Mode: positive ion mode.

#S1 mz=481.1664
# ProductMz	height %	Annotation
481.1667	100	C21H30NaO11+ (precursor)
349.1240	7	C16H22NaO7+
317.0833	12	C11H18NaO9+
289.0499	4
Interpretation: Ion C21H30NaO11+, likely [M+Na]+ of C21H30O11; structure open. (p = 0.91). tR 180 s.

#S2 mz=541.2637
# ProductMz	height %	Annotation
294.2118	21
293.2101	78	C18H29O3+
277.2070	6
276.2032	21
275.1992	100	C18H27O2+
257.1881	19	C18H25O+
247.2045	7	C17H27O+
233.1542	7	C15H21O2+
229.1915	9
219.1368	10	C14H19O2+
217.1584	6	C15H21O+
201.1281	7	C14H17O+
191.1417	16	C13H19O+
187.1478	14	C14H19+
179.1074	9	C11H15O2+
177.1277	7	C12H17O+
173.1317	11	C13H17+
167.1063	7	C10H15O2+
163.1117	8	C11H15O+
159.1166	7	C12H15+
153.0914	17	C9H13O2+
149.1329	8	C11H17+
147.1161	6	C11H15+
137.0948	18	C9H13O+
133.1007	6	C10H13+
121.1005	18	C9H13+
109.1019	6	C8H13+
107.0855	7	C8H11+
Interpretation: Ion formula C27H41O11+; adduct and structure open. (p = 0.98). tR 228 s.

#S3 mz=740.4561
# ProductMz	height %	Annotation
740.4556	100	C39H66NO12+ (precursor)
738.4463	4
723.4456	5
722.4495	13	C39H64NO11+ (loss of H2O)
597.3327	3
578.4066	5	C33H56NO7+
529.7696	4
529.2695	7
528.7670	9
417.3549	9	C24H49O5+
416.3513	12	C27H46NO2+
273.2204	4	C19H29O+
256.2138	4
255.2098	29	C19H27+
253.1932	3	C19H25+
207.0692	4
173.1359	6
163.0595	7	C6H11O5+
161.1320	9	C12H17+
159.1166	4	C12H15+
147.1169	5	C11H15+
145.0496	4	C6H9O4+
127.0373	5
126.1289	6	C8H16N+
114.0908	6	C6H12NO+
Interpretation: Ion C39H66NO12+, likely [M+H]+ of C39H65NO12; structure open. Likely class: Steroids and steroid derivatives. (p = 0.96). tR 214 s.
Ranked candidates for C39H65NO12 [M+H]+: gamma-Tomatine, CC1CCC2(NC1)OC1CC3C4CCC5CC(OC6OC(CO)C(OC7OC(CO)C(O)C(O)C7O)C(O)C6O)CCC5(C)C4CCC3(C)C1C2C, p=0.16; CC1CCC2(NC1)OC1CC3C4CCC5CC(OC6OC(CO)C(O)C(O)C6OC6OC(CO)C(O)C(O)C6O)CCC5(C)C4CCC3(C)C1C2C (in silico), p=0.05; CC1CCC2(NC1)OC1CC3C4CCC5CC(OC6OC(CO)C(O)C(OC7OC(CO)C(O)C(O)C7O)C6O)CCC5(C)C4CCC3(C)C1C2C (in silico), p=0.04; none of these, p=0.75

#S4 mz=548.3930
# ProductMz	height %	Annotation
548.3931	100	C32H54NO6+ (precursor)
531.3876	2
530.3816	6	C32H52NO5+ (loss of H2O)
417.3553	6	C24H49O5+
416.3511	10	C27H46NO2+
405.2608	5	C24H37O5+
256.2130	4
255.2094	11	C19H27+
161.1326	2	C12H17+
145.0478	6
115.0397	2	C5H7O3+
114.0913	3	C6H12NO+
Interpretation: Ion C32H54NO6+, likely [M+H]+ of C32H53NO6; structure open. Likely class: Steroids and steroid derivatives. (p = 0.91). tR 216 s.
Ranked candidates for C32H53NO6 [M+H]+: CC1CCC2(NC1)OC1CC3C4CCC5CC(OC6OCC(O)C(O)C6O)CCC5(C)C4CCC3(C)C1C2C (in silico), p=0.18; none of these, p=0.82

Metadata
Source: Solanum lycopersicum
Mass spectrometer: maXis
Sample metadata: material: petiole; method: maXis QTOF, C18, positive mode
Project: 3D Nightshade MaXis
